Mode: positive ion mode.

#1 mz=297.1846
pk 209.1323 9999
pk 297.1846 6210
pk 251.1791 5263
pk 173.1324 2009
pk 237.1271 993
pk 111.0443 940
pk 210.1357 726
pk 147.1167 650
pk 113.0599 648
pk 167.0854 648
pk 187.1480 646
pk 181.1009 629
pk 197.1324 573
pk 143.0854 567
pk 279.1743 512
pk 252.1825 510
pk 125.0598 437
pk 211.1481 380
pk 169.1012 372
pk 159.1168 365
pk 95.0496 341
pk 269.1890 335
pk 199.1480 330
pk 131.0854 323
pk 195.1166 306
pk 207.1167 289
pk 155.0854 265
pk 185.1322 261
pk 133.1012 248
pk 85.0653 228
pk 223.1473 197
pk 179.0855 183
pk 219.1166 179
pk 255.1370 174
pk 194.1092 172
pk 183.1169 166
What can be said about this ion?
C20H25O2+; most likely C20H24O2 as [M+H]+. No structure assigned. (p = 0.95). RT 245 s.
Chance of each structure for C20H24O2 [M+H]+: CC(C)c1ccc2c(c1)CCC1C3=C(CCC21C)C(=O)OC3, p=0.44 | something else, p=0.56
Peak formulas, by exact mass: 111.0443 C6H7O2+ | 113.0599 C6H9O2+ | 125.0598 C7H9O2+ | 143.0854 C11H11+ | 147.1167 C11H15+ | 167.0854 C13H11+ | 173.1324 C13H17+ | 181.1009 C14H13+ | 187.1480 C14H19+ | 197.1324 C15H17+ | 209.1323 C16H17+ (loss of C4H8O2) | 237.1271 C17H17O+ (loss of C3H8O) | 251.1791 C19H23+ (loss of CH2O2) | 279.1743 C20H23O+ (loss of H2O) | 297.1846 C20H25O2+ precursor

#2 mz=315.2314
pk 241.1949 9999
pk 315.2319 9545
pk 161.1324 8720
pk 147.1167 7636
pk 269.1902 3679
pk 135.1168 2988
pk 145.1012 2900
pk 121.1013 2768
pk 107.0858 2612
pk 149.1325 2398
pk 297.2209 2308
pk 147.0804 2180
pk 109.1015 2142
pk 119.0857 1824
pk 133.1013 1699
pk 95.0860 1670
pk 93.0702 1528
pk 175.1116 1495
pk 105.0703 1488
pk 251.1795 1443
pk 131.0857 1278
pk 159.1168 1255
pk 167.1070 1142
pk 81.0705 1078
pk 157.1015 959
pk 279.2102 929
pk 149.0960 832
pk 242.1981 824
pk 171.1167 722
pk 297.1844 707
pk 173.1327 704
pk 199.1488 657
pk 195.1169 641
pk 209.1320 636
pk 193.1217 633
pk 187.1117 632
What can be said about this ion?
The ion is C21H31O2+. (p = 1.00). RT 241 s.
Peak formulas, by exact mass: 81.0705 C6H9+ | 93.0702 C7H9+ | 95.0860 C7H11+ | 105.0703 C8H9+ | 107.0858 C8H11+ | 109.1015 C8H13+ | 119.0857 C9H11+ | 121.1013 C9H13+ | 131.0857 C10H11+ | 133.1013 C10H13+ | 135.1168 C10H15+ | 145.1012 C11H13+ | 147.0804 C10H11O+ | 147.1167 C11H15+ | 149.0960 C10H13O+ | 149.1325 C11H17+ | 157.1015 C12H13+ | 159.1168 C12H15+ | 161.1324 C12H17+ | 167.1070 C10H15O2+ | 171.1167 C13H15+ | 173.1327 C13H17+ | 175.1116 C12H15O+ | 187.1117 C13H15O+ | 193.1217 C12H17O2+ | 199.1488 C15H19+ | 241.1949 C18H25+ (loss of C3H6O2) | 251.1795 C19H23+ (loss of C2H8O2) | 269.1902 C19H25O+ (loss of C2H6O) | 279.2102 C21H27+ (loss of 2 H2O) | 297.2209 C21H29O+ (loss of H2O) | 315.2319 C21H31O2+ precursor

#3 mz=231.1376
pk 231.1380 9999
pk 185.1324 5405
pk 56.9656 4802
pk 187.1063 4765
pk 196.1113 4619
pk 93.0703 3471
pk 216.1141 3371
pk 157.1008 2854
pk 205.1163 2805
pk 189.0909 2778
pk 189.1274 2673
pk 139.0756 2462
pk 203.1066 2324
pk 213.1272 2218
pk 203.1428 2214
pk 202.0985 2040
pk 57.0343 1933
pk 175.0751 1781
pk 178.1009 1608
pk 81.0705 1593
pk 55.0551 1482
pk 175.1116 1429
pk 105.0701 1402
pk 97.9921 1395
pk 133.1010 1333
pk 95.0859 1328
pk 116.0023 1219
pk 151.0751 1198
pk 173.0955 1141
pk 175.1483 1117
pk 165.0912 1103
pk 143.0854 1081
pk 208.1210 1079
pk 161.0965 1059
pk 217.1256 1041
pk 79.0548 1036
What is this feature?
The ion is C15H19O2+. (p = 0.99). RT 249 s.
Peak formulas, by exact mass: 55.0551 C4H7+ | 57.0343 C3H5O+ | 79.0548 C6H7+ | 81.0705 C6H9+ | 93.0703 C7H9+ | 95.0859 C7H11+ | 105.0701 C8H9+ | 133.1010 C10H13+ (loss of C5H6O2) | 139.0756 C8H11O2+ (loss of C7H8) | 143.0854 C11H11+ (loss of C4H8O2) | 151.0751 C9H11O2+ (loss of C6H8) | 157.1008 C12H13+ (loss of C3H6O2) | 161.0965 C11H13O+ (loss of C4H6O) | 165.0912 C10H13O2+ (loss of C5H6) | 173.0955 C12H13O+ (loss of C3H6O) | 175.0751 C11H11O2+ (loss of C4H8) | 175.1116 C12H15O+ (loss of C3H4O) | 175.1483 C13H19+ (loss of C2O2) | 185.1324 C14H17+ (loss of CH2O2) | 189.0909 C12H13O2+ (loss of C3H6) | 189.1274 C13H17O+ (loss of C2H2O) | 202.0985 C13H14O2+• | 203.1066 C13H15O2+ (loss of C2H4) | 203.1428 C14H19O+ (loss of CO) | 213.1272 C15H17O+ (loss of H2O) | 216.1141 C14H16O2+• | 231.1380 C15H19O2+ precursor

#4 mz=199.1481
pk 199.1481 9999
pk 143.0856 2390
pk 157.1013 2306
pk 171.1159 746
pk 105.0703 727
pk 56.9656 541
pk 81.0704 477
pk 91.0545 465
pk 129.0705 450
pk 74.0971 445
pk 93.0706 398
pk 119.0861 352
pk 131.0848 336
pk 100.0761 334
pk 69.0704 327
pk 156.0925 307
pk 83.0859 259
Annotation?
The ion is C15H19+. Possibly formed in the source. (p = 1.00). RT 242 s.
Peak formulas, by exact mass: 69.0704 C5H9+ | 81.0704 C6H9+ | 83.0859 C6H11+ | 91.0545 C7H7+ | 93.0706 C7H9+ | 105.0703 C8H9+ (loss of C7H10) | 119.0861 C9H11+ (loss of C6H8) | 129.0705 C10H9+ (loss of C5H10) | 131.0848 C10H11+ (loss of C5H8) | 143.0856 C11H11+ (loss of C4H8) | 157.1013 C12H13+ (loss of C3H6) | 199.1481 C15H19+ precursor

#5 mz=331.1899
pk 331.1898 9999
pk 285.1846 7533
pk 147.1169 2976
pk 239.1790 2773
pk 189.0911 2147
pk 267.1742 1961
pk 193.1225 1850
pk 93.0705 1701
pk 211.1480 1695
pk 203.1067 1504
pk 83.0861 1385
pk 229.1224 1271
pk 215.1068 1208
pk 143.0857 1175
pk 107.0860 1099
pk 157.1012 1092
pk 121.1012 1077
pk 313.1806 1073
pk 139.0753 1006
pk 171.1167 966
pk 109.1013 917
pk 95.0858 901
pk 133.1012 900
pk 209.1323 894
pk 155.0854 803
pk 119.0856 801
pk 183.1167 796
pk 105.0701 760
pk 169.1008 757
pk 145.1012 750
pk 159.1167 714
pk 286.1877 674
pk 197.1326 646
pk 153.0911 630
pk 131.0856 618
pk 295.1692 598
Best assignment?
The ion is C20H27O4+. (p = 1.00). RT 248 s.
Peak formulas, by exact mass: 83.0861 C6H11+ | 93.0705 C7H9+ | 95.0858 C7H11+ | 105.0701 C8H9+ | 107.0860 C8H11+ | 109.1013 C8H13+ | 119.0856 C9H11+ | 121.1012 C9H13+ | 131.0856 C10H11+ | 133.1012 C10H13+ | 139.0753 C8H11O2+ | 143.0857 C11H11+ | 145.1012 C11H13+ | 147.1169 C11H15+ | 153.0911 C9H13O2+ | 155.0854 C12H11+ | 157.1012 C12H13+ | 159.1167 C12H15+ | 169.1008 C13H13+ | 171.1167 C13H15+ | 183.1167 C14H15+ | 189.0911 C12H13O2+ | 193.1225 C12H17O2+ | 197.1326 C15H17+ | 203.1067 C13H15O2+ | 209.1323 C16H17+ | 211.1480 C16H19+ | 215.1068 C14H15O2+ | 229.1224 C15H17O2+ | 239.1790 C18H23+ (loss of C2H4O4) | 267.1742 C19H23O+ (loss of CH2O2 + H2O) | 285.1846 C19H25O2+ (loss of CH2O2) | 295.1692 C20H23O2+ (loss of 2 H2O) | 313.1806 C20H25O3+ (loss of H2O) | 331.1898 C20H27O4+ precursor

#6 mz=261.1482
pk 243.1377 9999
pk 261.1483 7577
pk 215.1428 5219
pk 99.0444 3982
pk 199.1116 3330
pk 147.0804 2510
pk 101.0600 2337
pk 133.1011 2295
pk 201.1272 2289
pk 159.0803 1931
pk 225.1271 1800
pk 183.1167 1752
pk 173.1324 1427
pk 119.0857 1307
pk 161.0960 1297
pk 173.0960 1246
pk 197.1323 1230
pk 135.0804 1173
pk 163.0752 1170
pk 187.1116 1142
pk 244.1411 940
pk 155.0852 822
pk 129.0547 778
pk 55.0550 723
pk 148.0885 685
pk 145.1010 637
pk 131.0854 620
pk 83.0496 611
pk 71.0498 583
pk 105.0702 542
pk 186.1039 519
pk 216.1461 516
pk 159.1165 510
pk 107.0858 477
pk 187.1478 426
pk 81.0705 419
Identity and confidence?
C16H21O3+; most likely C16H20O3 as [M+H]+. No structure assigned. (p = 0.81). RT 256 s.
Chance of each structure: CC(O)C=CC1C=CC(=O)C1=CCCCCCC(=O)O as [M+H-H2O]+, p=0.05 | CC=CCC1C=CC(=O)C1=CCC1CCCC(=O)O1 as [M+H]+, p=0.05 | something else, p=0.90
Peak formulas, by exact mass: 55.0550 C4H7+ | 71.0498 C4H7O+ | 81.0705 C6H9+ | 83.0496 C5H7O+ | 99.0444 C5H7O2+ | 101.0600 C5H9O2+ | 105.0702 C8H9+ | 107.0858 C8H11+ | 119.0857 C9H11+ | 129.0547 C6H9O3+ | 131.0854 C10H11+ | 133.1011 C10H13+ | 135.0804 C9H11O+ | 145.1010 C11H13+ | 147.0804 C10H11O+ | 155.0852 C12H11+ | 159.0803 C11H11O+ | 159.1165 C12H15+ | 161.0960 C11H13O+ | 163.0752 C10H11O2+ (loss of C6H10O) | 173.0960 C12H13O+ (loss of C4H8O2) | 173.1324 C13H17+ (loss of C3H4O3) | 183.1167 C14H15+ (loss of C2H6O3) | 187.1116 C13H15O+ (loss of C3H6O2) | 187.1478 C14H19+ (loss of C2H2O3) | 197.1323 C15H17+ (loss of CH2O2 + H2O) | 199.1116 C14H15O+ (loss of C2H6O2) | 201.1272 C14H17O+ (loss of C2H4O2) | 215.1428 C15H19O+ (loss of CH2O2) | 225.1271 C16H17O+ (loss of 2 H2O) | 243.1377 C16H19O2+ (loss of H2O) | 261.1483 C16H21O3+ precursor

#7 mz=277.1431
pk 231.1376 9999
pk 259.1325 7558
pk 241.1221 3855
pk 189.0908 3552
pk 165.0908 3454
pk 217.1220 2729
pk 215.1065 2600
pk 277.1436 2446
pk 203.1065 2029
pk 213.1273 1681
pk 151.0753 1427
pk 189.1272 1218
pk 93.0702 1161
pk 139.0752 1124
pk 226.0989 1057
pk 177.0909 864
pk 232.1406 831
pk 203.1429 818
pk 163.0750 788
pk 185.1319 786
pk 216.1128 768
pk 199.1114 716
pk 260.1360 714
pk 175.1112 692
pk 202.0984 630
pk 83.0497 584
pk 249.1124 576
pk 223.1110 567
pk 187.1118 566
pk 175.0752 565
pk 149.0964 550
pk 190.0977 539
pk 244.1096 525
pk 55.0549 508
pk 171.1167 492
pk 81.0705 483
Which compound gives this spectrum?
C16H21O4+; most likely C16H20O4 as [M+H]+. No structure assigned. (p = 0.85). RT 249 s.
Chance of each structure: CC1=C(C)C(=O)C(CCC2(C)CCC(=O)O2)=C(C)C1=O as [M+H]+, p=0.21 | CC(=CCC1=C(C)C(=O)C(C)=C(C)C1=O)CCC(=O)O as [M+H]+, p=0.16 | Tocopheronic acid, CC1=C(C)C(=O)C(CCC(C)(O)CCC(=O)O)=C(C)C1=O as [M+H-H2O]+, p=0.07 | something else, p=0.56
Peak formulas, by exact mass: 55.0549 C4H7+ | 81.0705 C6H9+ | 83.0497 C5H7O+ | 93.0702 C7H9+ | 139.0752 C8H11O2+ | 149.0964 C10H13O+ | 151.0753 C9H11O2+ | 163.0750 C10H11O2+ | 165.0908 C10H13O2+ | 171.1167 C13H15+ | 175.0752 C11H11O2+ | 175.1112 C12H15O+ | 177.0909 C11H13O2+ | 185.1319 C14H17+ (loss of C2H4O4) | 187.1118 C13H15O+ (loss of C3H6O3) | 189.0908 C12H13O2+ (loss of C4H8O2) | 189.1272 C13H17O+ (loss of C3H4O3) | 199.1114 C14H15O+ (loss of C2H6O3) | 203.1065 C13H15O2+ (loss of C3H6O2) | 203.1429 C14H19O+ (loss of C2H2O3) | 213.1273 C15H17O+ (loss of CH2O2 + H2O) | 215.1065 C14H15O2+ (loss of C2H6O2) | 217.1220 C14H17O2+ (loss of C2H4O2) | 226.0989 C15H14O2+• | 231.1376 C15H19O2+ (loss of CH2O2) | 241.1221 C16H17O2+ (loss of 2 H2O) | 249.1124 C14H17O4+ (loss of C2H4) | 259.1325 C16H19O3+ (loss of H2O) | 277.1436 C16H21O4+ precursor

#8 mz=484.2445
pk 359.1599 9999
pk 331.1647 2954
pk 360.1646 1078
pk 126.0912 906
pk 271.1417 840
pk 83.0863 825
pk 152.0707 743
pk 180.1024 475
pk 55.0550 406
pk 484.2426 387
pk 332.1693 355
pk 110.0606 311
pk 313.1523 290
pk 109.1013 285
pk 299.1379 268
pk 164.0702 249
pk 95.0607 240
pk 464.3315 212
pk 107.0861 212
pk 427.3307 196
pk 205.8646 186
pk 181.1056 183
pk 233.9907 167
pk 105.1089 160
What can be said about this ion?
The ion is C26H34N3O6+. (p = 0.98). RT 245 s.
Peak formulas, by exact mass: 55.0550 C4H7+ | 83.0863 C6H11+ | 126.0912 C7H12NO+ | 152.0707 C8H10NO2+ | 180.1024 C10H14NO2+ | 331.1647 C18H23N2O4+ | 359.1599 C19H23N2O5+ | 484.2426 C26H34N3O6+ precursor

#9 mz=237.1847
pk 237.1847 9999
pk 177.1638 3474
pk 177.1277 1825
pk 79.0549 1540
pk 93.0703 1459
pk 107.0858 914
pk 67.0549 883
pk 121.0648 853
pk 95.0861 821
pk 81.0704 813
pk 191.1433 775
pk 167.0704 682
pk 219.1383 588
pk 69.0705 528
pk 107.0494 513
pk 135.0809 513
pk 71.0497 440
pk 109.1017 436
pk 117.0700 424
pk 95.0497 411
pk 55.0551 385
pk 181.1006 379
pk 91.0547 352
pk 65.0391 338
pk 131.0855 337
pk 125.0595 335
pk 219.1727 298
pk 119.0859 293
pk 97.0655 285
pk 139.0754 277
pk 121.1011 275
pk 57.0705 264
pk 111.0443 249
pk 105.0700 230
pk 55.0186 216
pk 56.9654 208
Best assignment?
The ion is C15H25O2+. (p = 1.00). RT 254 s.
Peak formulas, by exact mass: 55.0186 C3H3O+ | 55.0551 C4H7+ | 57.0705 C4H9+ | 65.0391 C5H5+ | 67.0549 C5H7+ | 69.0705 C5H9+ | 71.0497 C4H7O+ | 79.0549 C6H7+ | 81.0704 C6H9+ | 91.0547 C7H7+ | 93.0703 C7H9+ | 95.0497 C6H7O+ | 95.0861 C7H11+ | 97.0655 C6H9O+ | 105.0700 C8H9+ | 107.0494 C7H7O+ | 107.0858 C8H11+ | 109.1017 C8H13+ | 111.0443 C6H7O2+ | 117.0700 C9H9+ | 119.0859 C9H11+ | 121.0648 C8H9O+ | 121.1011 C9H13+ | 125.0595 C7H9O2+ | 135.0809 C9H11O+ | 139.0754 C8H11O2+ (loss of C7H14) | 177.1277 C12H17O+ (loss of C3H8O) | 177.1638 C13H21+ (loss of C2H4O2) | 191.1433 C13H19O+ (loss of C2H6O) | 237.1847 C15H25O2+ precursor

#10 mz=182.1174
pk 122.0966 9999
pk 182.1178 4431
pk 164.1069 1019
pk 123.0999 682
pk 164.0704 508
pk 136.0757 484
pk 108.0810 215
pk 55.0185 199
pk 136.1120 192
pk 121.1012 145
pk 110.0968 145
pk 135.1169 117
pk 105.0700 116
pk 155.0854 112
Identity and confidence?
The ion is C10H16NO2+. (p = 1.00). RT 247 s.
Peak formulas, by exact mass: 122.0966 C8H12N+ (loss of C2H4O2) | 136.0757 C8H10NO+ (loss of C2H6O) | 164.1069 C10H14NO+ (loss of H2O) | 182.1178 C10H16NO2+ precursor

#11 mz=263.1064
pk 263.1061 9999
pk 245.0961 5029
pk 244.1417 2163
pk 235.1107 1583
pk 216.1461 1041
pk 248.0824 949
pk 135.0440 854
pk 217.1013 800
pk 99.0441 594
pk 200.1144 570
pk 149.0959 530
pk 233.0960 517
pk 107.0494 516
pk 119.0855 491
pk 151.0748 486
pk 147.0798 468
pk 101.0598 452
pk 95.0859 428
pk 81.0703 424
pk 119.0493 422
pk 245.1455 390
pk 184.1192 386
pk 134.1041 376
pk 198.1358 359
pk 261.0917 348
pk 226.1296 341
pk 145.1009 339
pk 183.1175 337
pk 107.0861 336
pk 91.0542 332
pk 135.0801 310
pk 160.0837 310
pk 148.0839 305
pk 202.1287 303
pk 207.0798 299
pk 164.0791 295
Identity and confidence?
The ion is C18H15O2+. (p = 0.94). RT 255 s.
Chance of each structure for C18H14O2 [M+H]+: 5,6-dihydrobenzo[a]anthracene-3,9-diol, Oc1ccc2c(c1)CCc1cc3cc(O)ccc3cc1-2, p=0.11 | something else, p=0.89
Peak formulas, by exact mass: 81.0703 C6H9+ | 91.0542 C7H7+ | 99.0441 C5H7O2+ | 107.0494 C7H7O+ | 119.0493 C8H7O+ | 135.0440 C8H7O2+ | 147.0798 C10H11O+ | 207.0798 C15H11O+ (loss of C3H4O) | 217.1013 C17H13+ (loss of CH2O2) | 233.0960 C17H13O+ (loss of CH2O) | 245.0961 C18H13O+ (loss of H2O) | 263.1061 C18H15O2+ precursor

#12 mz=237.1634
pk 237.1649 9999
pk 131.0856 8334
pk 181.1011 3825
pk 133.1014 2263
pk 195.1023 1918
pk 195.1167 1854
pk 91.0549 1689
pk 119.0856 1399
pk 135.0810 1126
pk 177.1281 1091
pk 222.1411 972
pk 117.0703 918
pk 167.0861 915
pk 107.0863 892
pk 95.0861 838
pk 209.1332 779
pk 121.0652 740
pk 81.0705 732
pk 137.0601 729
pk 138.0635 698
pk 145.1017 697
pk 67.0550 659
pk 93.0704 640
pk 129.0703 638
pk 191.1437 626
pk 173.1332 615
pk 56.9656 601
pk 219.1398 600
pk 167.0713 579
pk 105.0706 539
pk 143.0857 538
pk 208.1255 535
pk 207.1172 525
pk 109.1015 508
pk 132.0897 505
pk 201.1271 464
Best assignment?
The ion is C18H21+. (p = 0.97). RT 241 s.
Peak formulas, by exact mass: 67.0550 C5H7+ | 81.0705 C6H9+ | 91.0549 C7H7+ | 93.0704 C7H9+ | 95.0861 C7H11+ | 105.0706 C8H9+ | 107.0863 C8H11+ | 109.1015 C8H13+ | 117.0703 C9H9+ | 119.0856 C9H11+ | 129.0703 C10H9+ | 131.0856 C10H11+ | 133.1014 C10H13+ | 143.0857 C11H11+ (loss of C7H10) | 145.1017 C11H13+ (loss of C7H8) | 167.0861 C13H11+ (loss of C5H10) | 173.1332 C13H17+ (loss of C5H4) | 181.1011 C14H13+ (loss of C4H8) | 195.1167 C15H15+ (loss of C3H6) | 207.1172 C16H15+ (loss of C2H6) | 209.1332 C16H17+ (loss of C2H4) | 222.1411 C17H18+• | 237.1649 C18H21+ precursor

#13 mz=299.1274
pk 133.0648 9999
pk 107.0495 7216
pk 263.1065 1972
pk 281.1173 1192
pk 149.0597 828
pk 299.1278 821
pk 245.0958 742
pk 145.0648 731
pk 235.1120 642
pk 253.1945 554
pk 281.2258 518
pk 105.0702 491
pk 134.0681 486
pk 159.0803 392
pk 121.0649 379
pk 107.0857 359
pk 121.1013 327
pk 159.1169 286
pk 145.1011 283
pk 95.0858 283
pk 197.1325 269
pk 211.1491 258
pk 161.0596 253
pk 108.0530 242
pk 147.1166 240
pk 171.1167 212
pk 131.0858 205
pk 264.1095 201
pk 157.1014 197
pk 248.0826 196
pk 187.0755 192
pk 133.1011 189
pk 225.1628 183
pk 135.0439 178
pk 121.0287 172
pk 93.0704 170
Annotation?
[M+H]+ of Enterolactone (C18H18O4); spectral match. O=C1OCC(Cc2cccc(O)c2)C1Cc1cccc(O)c1. RT 252 s.
Peak formulas, by exact mass: 105.0702 C8H9+ | 107.0495 C7H7O+ from *Cc1cccc(O)c1 | 121.0287 C7H5O2+ | 121.0649 C8H9O+ | 133.0648 C9H9O+ | 135.0439 C8H7O2+ | 145.0648 C10H9O+ | 149.0597 C9H9O2+ | 159.0803 C11H11O+ | 161.0596 C10H9O2+ | 187.0755 C12H11O2+ | 235.1120 C17H15O+ (loss of CH2O2 + H2O) | 245.0958 C18H13O+ (loss of 3 H2O) | 263.1065 C18H15O2+ (loss of 2 H2O) | 281.1173 C18H17O3+ (loss of H2O) | 299.1278 C18H19O4+ precursor

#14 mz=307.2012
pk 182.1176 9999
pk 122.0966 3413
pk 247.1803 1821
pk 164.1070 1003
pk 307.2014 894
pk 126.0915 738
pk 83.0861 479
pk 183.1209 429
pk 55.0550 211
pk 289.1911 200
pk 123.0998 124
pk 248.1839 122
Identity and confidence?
Ion formula probably C17H27N2O3+. (p = 0.51). RT 246 s.
Peak formulas, by exact mass: 83.0861 C6H11+ | 122.0966 C8H12N+ | 126.0915 C7H12NO+ | 164.1070 C10H14NO+ | 182.1176 C10H16NO2+ | 247.1803 C15H23N2O+ (loss of C2H4O2) | 307.2014 C17H27N2O3+ precursor

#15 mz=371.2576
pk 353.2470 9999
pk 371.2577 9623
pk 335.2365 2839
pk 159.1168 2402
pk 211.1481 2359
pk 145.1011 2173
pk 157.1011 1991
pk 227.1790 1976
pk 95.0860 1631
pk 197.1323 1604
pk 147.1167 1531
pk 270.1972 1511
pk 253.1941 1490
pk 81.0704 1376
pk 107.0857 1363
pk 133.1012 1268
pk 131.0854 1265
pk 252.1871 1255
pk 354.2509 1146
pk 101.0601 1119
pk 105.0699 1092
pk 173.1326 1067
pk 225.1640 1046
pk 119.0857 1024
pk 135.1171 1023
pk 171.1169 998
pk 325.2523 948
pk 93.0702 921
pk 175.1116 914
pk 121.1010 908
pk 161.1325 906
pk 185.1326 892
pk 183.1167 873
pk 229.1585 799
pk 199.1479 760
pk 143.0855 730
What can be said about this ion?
The ion is C24H35O3+. Class: Steroids and steroid derivatives. (p = 1.00). RT 251 s.
Peak formulas, by exact mass: 81.0704 C6H9+ | 93.0702 C7H9+ | 95.0860 C7H11+ | 101.0601 C5H9O2+ | 105.0699 C8H9+ | 107.0857 C8H11+ | 119.0857 C9H11+ | 121.1010 C9H13+ | 131.0854 C10H11+ | 133.1012 C10H13+ | 135.1171 C10H15+ | 143.0855 C11H11+ | 145.1011 C11H13+ | 147.1167 C11H15+ | 157.1011 C12H13+ | 159.1168 C12H15+ | 161.1325 C12H17+ | 171.1169 C13H15+ | 173.1326 C13H17+ | 175.1116 C12H15O+ | 183.1167 C14H15+ | 185.1326 C14H17+ | 197.1323 C15H17+ | 199.1479 C15H19+ | 211.1481 C16H19+ | 225.1640 C17H21+ | 227.1790 C17H23+ | 229.1585 C16H21O+ | 252.1871 C19H24+• | 325.2523 C23H33O+ (loss of CH2O2) | 335.2365 C24H31O+ (loss of 2 H2O) | 353.2470 C24H33O2+ (loss of H2O) | 371.2577 C24H35O3+ precursor

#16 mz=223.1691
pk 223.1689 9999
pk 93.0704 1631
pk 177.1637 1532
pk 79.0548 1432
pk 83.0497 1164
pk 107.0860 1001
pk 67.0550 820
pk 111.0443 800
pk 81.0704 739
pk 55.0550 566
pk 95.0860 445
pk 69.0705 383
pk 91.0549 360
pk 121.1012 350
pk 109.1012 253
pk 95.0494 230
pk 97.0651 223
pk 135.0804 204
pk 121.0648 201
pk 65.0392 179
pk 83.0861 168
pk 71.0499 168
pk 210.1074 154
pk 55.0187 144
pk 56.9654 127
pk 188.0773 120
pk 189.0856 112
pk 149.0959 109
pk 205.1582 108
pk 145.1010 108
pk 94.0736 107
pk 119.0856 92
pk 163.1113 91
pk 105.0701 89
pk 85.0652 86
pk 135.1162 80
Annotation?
The ion is C14H23O2+. (p = 1.00). RT 243 s.
Peak formulas, by exact mass: 55.0187 C3H3O+ | 55.0550 C4H7+ | 65.0392 C5H5+ | 67.0550 C5H7+ | 69.0705 C5H9+ | 71.0499 C4H7O+ | 79.0548 C6H7+ | 81.0704 C6H9+ | 83.0497 C5H7O+ | 83.0861 C6H11+ | 85.0652 C5H9O+ | 91.0549 C7H7+ | 93.0704 C7H9+ | 95.0494 C6H7O+ | 95.0860 C7H11+ | 97.0651 C6H9O+ | 105.0701 C8H9+ | 107.0860 C8H11+ | 109.1012 C8H13+ | 111.0443 C6H7O2+ | 119.0856 C9H11+ | 121.0648 C8H9O+ | 121.1012 C9H13+ | 135.0804 C9H11O+ (loss of C5H12O) | 135.1162 C10H15+ (loss of C4H8O2) | 145.1010 C11H13+ (loss of C3H10O2) | 149.0959 C10H13O+ (loss of C4H10O) | 163.1113 C11H15O+ (loss of C3H8O) | 177.1637 C13H21+ (loss of CH2O2) | 205.1582 C14H21O+ (loss of H2O) | 223.1689 C14H23O2+ precursor

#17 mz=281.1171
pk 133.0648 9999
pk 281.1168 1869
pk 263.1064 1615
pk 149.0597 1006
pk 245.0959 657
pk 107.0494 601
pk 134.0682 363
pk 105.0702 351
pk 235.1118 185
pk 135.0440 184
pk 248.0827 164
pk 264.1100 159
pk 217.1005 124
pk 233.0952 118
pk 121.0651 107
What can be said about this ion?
The ion is C18H17O3+. (p = 0.98). RT 252 s.
Chance of each structure for C18H18O4 [M+H-H2O]+: Enterolactone, O=C1OCC(Cc2cccc(O)c2)C1Cc1cccc(O)c1, p=0.30 | something else, p=0.70
Peak formulas, by exact mass: 107.0494 C7H7O+ | 133.0648 C9H9O+ | 149.0597 C9H9O2+ | 245.0959 C18H13O+ (loss of 2 H2O) | 263.1064 C18H15O2+ (loss of H2O) | 281.1168 C18H17O3+ precursor

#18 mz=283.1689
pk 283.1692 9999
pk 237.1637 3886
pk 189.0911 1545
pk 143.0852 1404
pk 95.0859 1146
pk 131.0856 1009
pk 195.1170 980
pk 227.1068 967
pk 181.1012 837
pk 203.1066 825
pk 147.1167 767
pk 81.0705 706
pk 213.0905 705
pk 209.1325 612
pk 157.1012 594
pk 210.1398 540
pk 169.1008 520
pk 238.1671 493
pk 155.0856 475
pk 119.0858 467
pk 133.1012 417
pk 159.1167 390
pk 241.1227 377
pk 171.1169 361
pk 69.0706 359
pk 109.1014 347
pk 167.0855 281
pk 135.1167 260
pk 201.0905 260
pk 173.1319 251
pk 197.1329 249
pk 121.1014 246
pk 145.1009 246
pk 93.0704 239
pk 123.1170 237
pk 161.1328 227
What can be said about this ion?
The ion is C19H23O2+. (p = 0.90). RT 243 s.
Peak formulas, by exact mass: 69.0706 C5H9+ | 81.0705 C6H9+ | 93.0704 C7H9+ | 95.0859 C7H11+ | 109.1014 C8H13+ | 119.0858 C9H11+ | 121.1014 C9H13+ | 123.1170 C9H15+ | 131.0856 C10H11+ | 133.1012 C10H13+ | 135.1167 C10H15+ | 143.0852 C11H11+ | 145.1009 C11H13+ | 147.1167 C11H15+ | 155.0856 C12H11+ | 157.1012 C12H13+ | 159.1167 C12H15+ | 161.1328 C12H17+ | 167.0855 C13H11+ | 169.1008 C13H13+ | 171.1169 C13H15+ | 173.1319 C13H17+ | 181.1012 C14H13+ | 189.0911 C12H13O2+ (loss of C7H10) | 195.1170 C15H15+ (loss of C4H8O2) | 197.1329 C15H17+ (loss of C4H6O2) | 201.0905 C13H13O2+ (loss of C6H10) | 203.1066 C13H15O2+ (loss of C6H8) | 209.1325 C16H17+ (loss of C3H6O2) | 210.1398 C16H18+• | 213.0905 C14H13O2+ (loss of C5H10) | 227.1068 C15H15O2+ (loss of C4H8) | 237.1637 C18H21+ (loss of CH2O2) | 241.1227 C16H17O2+ (loss of C3H6) | 283.1692 C19H23O2+ precursor

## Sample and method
Organism or sample type: Rattus norvegicus
Mass spectrometer: Q Exactive
Sample: extract: methanol-water methanol-water (1:1); material: feces; method: C18 reverse phase, positive mode, Q Exactive; time: time point 2; treatment: control diet; strain: Sprague Dawley; latitude and longitude as deposited: 42.06 N, 87.67 W
Title: ONR Primary - Stool and Plasma
Keywords: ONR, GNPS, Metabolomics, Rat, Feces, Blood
